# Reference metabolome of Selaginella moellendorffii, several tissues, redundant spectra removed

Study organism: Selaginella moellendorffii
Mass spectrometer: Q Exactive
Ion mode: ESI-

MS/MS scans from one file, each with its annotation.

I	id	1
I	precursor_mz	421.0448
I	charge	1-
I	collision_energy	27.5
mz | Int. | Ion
78.959 | 4 | 
111.009 | 3 | C5H3O3-
133.030 | 1 | C8H5O2-
135.045 | 6 | C8H7O2-
161.024 | 13 | C9H5O3-
179.035 | 2 | C9H7O4-
215.002 | 28 | C8H7O5S-
240.981 | 3 | C9H5O6S-
258.992 | 23 | C9H7O7S-
421.044 | 100 | precursor
$$$$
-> Ion C15H17O12S-, likely [M-H]- of C15H18O12S; structure open. Likely class: Cinnamic acids and derivatives.

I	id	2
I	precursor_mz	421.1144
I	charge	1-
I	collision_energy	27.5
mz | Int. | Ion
138.032 | 23 | C7H6O3-•
153.056 | 22 | C8H9O3-
166.998 | 10 | 
182.022 | 95 | C8H6O5-•
193.014 | 15 | C9H5O5-
197.045 | 100 | C9H9O5-
208.038 | 31 | C10H8O5-•
223.061 | 26 | C11H11O5-
421.112 | 22 | precursor
$$$$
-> Ion formula C20H21O10-; adduct and structure open.

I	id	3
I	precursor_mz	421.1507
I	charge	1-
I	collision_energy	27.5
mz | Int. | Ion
59.014 | 11 | 
149.024 | 12 | C8H5O3-
150.032 | 79 | C8H6O3-•
151.040 | 28 | C8H7O3-
165.055 | 100 | C9H9O3-
166.063 | 14 | C9H10O3-•
195.066 | 12 | C10H11O4-
225.077 | 34 | C11H13O5-
373.128 | 31 | 
421.151 | 61 | precursor
$$$$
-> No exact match. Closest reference: 3-methoxy-4-[2-methoxy-4-(1,2,3-trihydroxypropyl)phenoxy]benzoic acid, COc1cc(C(=O)O)ccc1Oc1ccc(C(O)C(O)CO)cc1OC ([M-H]- 363.1085), shifted by +58.0419 (+C3H6O). That gives C21H26O9 ([M-H]-). The link is tentative.

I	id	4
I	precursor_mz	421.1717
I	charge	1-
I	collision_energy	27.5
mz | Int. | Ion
59.014 | 100 | C2H3O2-
71.014 | 23 | C3H3O2-
85.030 | 7 | C4H5O2-
89.024 | 14 | C3H5O3-
101.024 | 16 | C4H5O3-
113.024 | 7 | C5H5O3-
149.097 | 11 | C10H13O-
215.129 | 7 | C11H19O4-
237.077 | 8 | 
377.182 | 36 | C17H29O9- (loss of CO2)
$$$$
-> Ion formula C18H29O11-; adduct and structure open.

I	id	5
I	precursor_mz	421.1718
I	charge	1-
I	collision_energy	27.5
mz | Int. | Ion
59.014 | 100 | C2H3O2-
71.014 | 18 | C3H3O2-
73.029 | 25 | C3H5O2-
85.029 | 11 | C4H5O2-
89.024 | 13 | C3H5O3-
95.050 | 14 | C6H7O-
101.024 | 27 | C4H5O3-
113.024 | 14 | C5H5O3-
377.144 | 12 | 
421.172 | 52 | precursor
$$$$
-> Ion formula C18H29O11-; adduct and structure open.

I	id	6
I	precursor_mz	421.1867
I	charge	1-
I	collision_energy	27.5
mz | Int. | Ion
59.014 | 5 | C2H3O2-
181.051 | 35 | C9H9O4-
196.074 | 100 | C10H12O4-•
211.098 | 79 | C11H15O4-
$$$$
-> Ion formula C22H29O8-; adduct and structure open.

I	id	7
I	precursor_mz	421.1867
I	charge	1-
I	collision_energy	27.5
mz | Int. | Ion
59.014 | 5 | C2H3O2-
181.051 | 35 | C9H9O4-
196.074 | 100 | C10H12O4-•
211.098 | 79 | C11H15O4-
$$$$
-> Ion formula C22H29O8-; adduct and structure open.

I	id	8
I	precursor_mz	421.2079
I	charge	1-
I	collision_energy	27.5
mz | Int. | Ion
59.014 | 100 | C2H3O2-
89.024 | 5 | C3H5O3-
421.204 | 8 | precursor
$$$$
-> Ion formula C19H33O10-; adduct and structure open.

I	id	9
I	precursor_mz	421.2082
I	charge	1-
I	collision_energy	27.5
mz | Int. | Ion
59.014 | 100 | C2H3O2-
71.014 | 6 | C3H3O2-
89.024 | 5 | C3H5O3-
101.024 | 7 | C4H5O3-
181.050 | 5 | C9H9O4-
196.074 | 18 | C10H12O4-•
211.098 | 16 | C11H15O4-
319.176 | 9 | C15H27O7-
361.186 | 23 | C17H29O8- (loss of C2H4O2)
$$$$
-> Ion formula C19H33O10-; adduct and structure open.

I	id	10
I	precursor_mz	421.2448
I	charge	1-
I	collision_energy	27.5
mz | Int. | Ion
59.014 | 77 | C2H3O2-
71.014 | 16 | C3H3O2-
73.029 | 4 | C3H5O2-
83.014 | 4 | C4H3O2-
85.029 | 15 | C4H5O2-
87.008 | 5 | C3H3O3-
101.024 | 23 | C4H5O3-
113.024 | 13 | C5H5O3-
196.075 | 5 | 
421.245 | 100 | precursor
$$$$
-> Ion formula C20H37O9-; adduct and structure open. Likely class: Fatty Acyls.

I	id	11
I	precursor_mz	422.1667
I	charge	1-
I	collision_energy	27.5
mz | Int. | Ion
59.014 | 20 | C2H3O2-
71.014 | 36 | C3H3O2-
73.029 | 7 | C3H5O2-
88.040 | 5 | C3H6NO2-
89.024 | 5 | C3H5O3-
101.024 | 11 | C4H5O3-
146.082 | 91 | C6H12NO3-
308.136 | 11 | C12H22NO8-
380.156 | 6 | C15H26NO10- (loss of C2H2O)
422.167 | 100 | precursor
$$$$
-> Ion formula C17H28NO11-; adduct and structure open.

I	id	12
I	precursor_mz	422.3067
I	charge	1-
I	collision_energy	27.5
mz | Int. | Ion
163.113 | 100 | C11H15O-
246.186 | 65 | C16H24NO-
422.307 | 94 | precursor
$$$$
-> Ion formula C28H40NO2-; adduct and structure open.

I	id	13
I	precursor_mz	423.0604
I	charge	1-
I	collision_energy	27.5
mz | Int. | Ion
79.957 | 5 | 
96.960 | 24 | HO4S-
119.050 | 59 | C8H7O-
163.040 | 49 | C9H7O3-
181.051 | 18 | C9H9O4-
199.007 | 39 | C8H7O4S-
215.002 | 27 | C8H7O5S-
261.008 | 12 | C9H9O7S-
343.105 | 6 | C15H19O9- (loss of SO3)
423.060 | 100 | precursor
$$$$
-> Ion C15H19O12S-, likely [M-H]- of C15H20O12S; structure open.
Possible structures for C15H20O12S [M-H]- (probability): O=C(O)C(Cc1ccc(OS(=O)(=O)O)cc1)OC1OC(CO)C(O)C(O)C1O (in silico) 0.10 | O=C(OC1OC(CO)C(O)C(O)C1O)C(O)Cc1ccc(OS(=O)(=O)O)cc1 (in silico) 0.06 | none of these 0.84

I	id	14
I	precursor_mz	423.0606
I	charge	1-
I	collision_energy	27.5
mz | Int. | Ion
59.014 | 7 | C2H3O2-
79.957 | 6 | 
119.050 | 58 | C8H7O-
163.040 | 51 | C9H7O3-
181.051 | 18 | C9H9O4-
199.007 | 46 | C8H7O4S-
215.002 | 28 | C8H7O5S-
261.007 | 15 | 
343.103 | 6 | 
423.060 | 100 | precursor
$$$$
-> Ion C15H19O12S-, likely [M-H]- of C15H20O12S; structure open.
Possible structures for C15H20O12S [M-H]- (probability): O=C(O)C(Cc1ccc(OS(=O)(=O)O)cc1)OC1OC(CO)C(O)C(O)C1O (in silico) 0.10 | O=C(OC1OC(CO)C(O)C(O)C1O)C(O)Cc1ccc(OS(=O)(=O)O)cc1 (in silico) 0.06 | none of these 0.84

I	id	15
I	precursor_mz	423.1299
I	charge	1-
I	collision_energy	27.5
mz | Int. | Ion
153.056 | 12 | C8H9O3-
165.019 | 66 | C8H5O4-
179.035 | 14 | C9H7O4-
180.043 | 100 | C9H8O4-•
182.022 | 44 | C8H6O5-•
195.066 | 88 | C10H11O4-
197.045 | 64 | C9H9O5-
210.053 | 21 | C10H10O5-•
225.077 | 51 | C11H13O5-
423.129 | 15 | precursor
$$$$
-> Ion formula C20H23O10-; adduct and structure open.

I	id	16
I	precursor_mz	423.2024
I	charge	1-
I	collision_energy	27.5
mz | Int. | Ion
59.014 | 20 | C2H3O2-
71.014 | 15 | C3H3O2-
89.024 | 9 | C3H5O3-
101.024 | 18 | C4H5O3-
160.089 | 9 | 
177.128 | 12 | C12H17O-
189.129 | 43 | C13H17O-
201.129 | 15 | C14H17O-
204.116 | 10 | C13H16O2-•
219.139 | 100 | C14H19O2-
$$$$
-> Ion C22H31O8-, likely [M-H]- of C22H32O8; structure open.

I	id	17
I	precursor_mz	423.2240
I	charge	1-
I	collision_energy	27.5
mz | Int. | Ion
59.014 | 100 | C2H3O2-
219.139 | 9 | C14H19O2-
363.202 | 4 | C17H31O8- (loss of C2H4O2)
$$$$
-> Formula only (level 4): ion C19H35O10-; adduct uncertain.

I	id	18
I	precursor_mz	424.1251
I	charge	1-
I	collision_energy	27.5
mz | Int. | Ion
71.014 | 10 | C3H3O2-
85.029 | 10 | C4H5O2-
101.024 | 35 | C4H5O3-
130.066 | 11 | C9H8N-
156.081 | 12 | C11H10N-
172.077 | 26 | C11H10NO-
200.072 | 43 | C12H10NO2-
292.119 | 12 | C15H18NO5-
364.104 | 10 | C17H18NO8- (loss of C2H4O2)
424.125 | 100 | precursor
$$$$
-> Ion formula probably C19H22NO10-.

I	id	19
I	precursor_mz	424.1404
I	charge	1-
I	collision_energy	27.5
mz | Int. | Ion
87.009 | 20 | C3H3O3-
129.058 | 15 | C9H7N-•
130.999 | 20 | C4H3O5-
148.053 | 4 | C9H8O2-•
156.082 | 12 | C11H10N-
200.072 | 5 | C12H10NO2-
201.044 | 4 | C11H7NO3-•
277.111 | 10 | C18H15NO2-•
292.135 | 5 | C19H18NO2-
424.140 | 100 | precursor
$$$$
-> Ion formula probably C23H22NO7-.

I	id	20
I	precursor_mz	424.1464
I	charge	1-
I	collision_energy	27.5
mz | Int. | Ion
59.014 | 18 | C2H3O2-
71.014 | 16 | C3H3O2-
85.029 | 12 | C4H5O2-
87.009 | 23 | C3H3O3-
101.024 | 32 | C4H5O3-
113.024 | 10 | C5H5O3-
182.082 | 10 | C9H12NO3-
344.135 | 16 | C15H22NO8- (loss of CH4O4)
346.113 | 11 | 
424.146 | 100 | precursor
$$$$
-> Ion formula C16H26NO12-; adduct and structure open.

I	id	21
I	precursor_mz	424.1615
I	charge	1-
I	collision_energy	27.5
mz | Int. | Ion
230.082 | 55 | C13H12NO3-
262.108 | 100 | C14H16NO4-
424.162 | 24 | precursor
$$$$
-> Ion C20H26NO9-, likely [M-H]- of C20H27NO9; structure open.

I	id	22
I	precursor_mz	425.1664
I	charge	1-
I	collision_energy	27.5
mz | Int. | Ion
59.014 | 100 | C2H3O2-
71.014 | 64 | C3H3O2-
73.029 | 31 | C3H5O2-
85.029 | 38 | C4H5O2-
101.024 | 76 | C4H5O3-
113.024 | 36 | C5H5O3-
161.045 | 26 | C6H9O5-
221.103 | 17 | C9H17O6-
383.156 | 50 | C15H27O11- (loss of C2H2O)
425.166 | 92 | precursor
$$$$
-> Ion C17H29O12-, likely [M-H]- of C17H30O12; structure open.

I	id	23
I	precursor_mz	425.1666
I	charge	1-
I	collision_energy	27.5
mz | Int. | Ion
59.014 | 74 | C2H3O2-
71.014 | 73 | C3H3O2-
73.029 | 20 | C3H5O2-
85.029 | 23 | C4H5O2-
89.024 | 52 | C3H5O3-
101.024 | 72 | C4H5O3-
113.024 | 43 | C5H5O3-
161.045 | 26 | C6H9O5-
221.066 | 27 | C8H13O7-
425.167 | 100 | precursor
$$$$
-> Ion C17H29O12-, likely [M-H]- of C17H30O12; structure open.

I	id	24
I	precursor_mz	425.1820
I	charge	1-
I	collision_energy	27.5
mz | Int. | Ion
59.014 | 20 | C2H3O2-
71.014 | 8 | C3H3O2-
89.024 | 16 | C3H5O3-
113.024 | 4 | C5H5O3-
159.118 | 6 | C12H15-
186.105 | 8 | 
201.129 | 100 | C14H17O-
$$$$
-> Ion C21H29O9-, likely [M-H]- of C21H30O9; structure open. Likely class: Prenol lipids.

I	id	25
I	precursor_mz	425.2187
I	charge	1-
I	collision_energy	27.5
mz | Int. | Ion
220.147 | 100 | C14H20O2-•
221.154 | 5 | C14H21O2-
425.218 | 26 | precursor
$$$$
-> Ion C22H33O8-, likely [M-H]- of C22H34O8; structure open. Likely class: Organooxygen compounds.

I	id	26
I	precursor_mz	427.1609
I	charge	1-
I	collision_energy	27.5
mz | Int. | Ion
59.014 | 100 | C2H3O2-
71.014 | 29 | C3H3O2-
73.029 | 25 | C3H5O2-
89.024 | 27 | C3H5O3-
101.024 | 34 | C4H5O3-
113.024 | 17 | C5H5O3-
205.087 | 38 | C12H13O3-
213.076 | 11 | C10H13O5-
367.140 | 13 | C18H23O8- (loss of C2H4O2)
385.150 | 38 | C18H25O9- (loss of C2H2O)
$$$$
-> Ion formula C20H27O10-; adduct and structure open.

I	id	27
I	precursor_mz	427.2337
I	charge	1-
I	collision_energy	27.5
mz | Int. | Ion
59.014 | 54 | C2H3O2-
71.014 | 16 | C3H3O2-
72.993 | 6 | C2HO3-
155.108 | 5 | C9H15O2-
181.123 | 16 | C11H17O2-
293.213 | 14 | C18H29O3-
311.187 | 4 | C17H27O5-
311.223 | 100 | C18H31O4-
353.233 | 4 | C20H33O5- (loss of C2H2O3)
427.232 | 4 | precursor
$$$$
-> Ion C22H35O8-, likely [M-H]- of C22H36O8; structure open.

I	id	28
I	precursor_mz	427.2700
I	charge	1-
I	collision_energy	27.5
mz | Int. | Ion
59.014 | 100 | C2H3O2-
71.014 | 11 | C3H3O2-
181.124 | 5 | C11H17O2-
293.213 | 28 | C18H29O3-
311.223 | 75 | C18H31O4-
$$$$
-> Ion formula C23H39O7-; adduct and structure open.

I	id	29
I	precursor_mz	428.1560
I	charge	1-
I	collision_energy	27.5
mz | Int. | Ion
84.045 | 38 | C4H6NO-
121.029 | 43 | C7H5O2-
128.035 | 21 | C5H6NO3-
136.040 | 25 | C7H6NO2-
137.024 | 24 | C7H5O3-
163.040 | 21 | C9H7O3-
222.077 | 24 | C11H12NO4-
248.093 | 43 | C13H14NO4-
266.067 | 25 | C12H12NO6-
266.103 | 100 | C13H16NO5-
$$$$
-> Ion C19H26NO10-, likely [M-H]- of C19H27NO10; structure open.

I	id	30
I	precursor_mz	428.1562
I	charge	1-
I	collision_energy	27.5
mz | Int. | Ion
82.030 | 8 | C4H4NO-
100.040 | 14 | C4H6NO2-
119.050 | 15 | C8H7O-
128.035 | 69 | C5H6NO3-
129.019 | 32 | C5H5O4-
136.077 | 14 | C8H10NO-
220.098 | 25 | C12H14NO3-
248.093 | 55 | C13H14NO4-
266.103 | 24 | C13H16NO5-
428.156 | 100 | precursor
$$$$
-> Ion C19H26NO10-, likely [M-H]- of C19H27NO10; structure open.
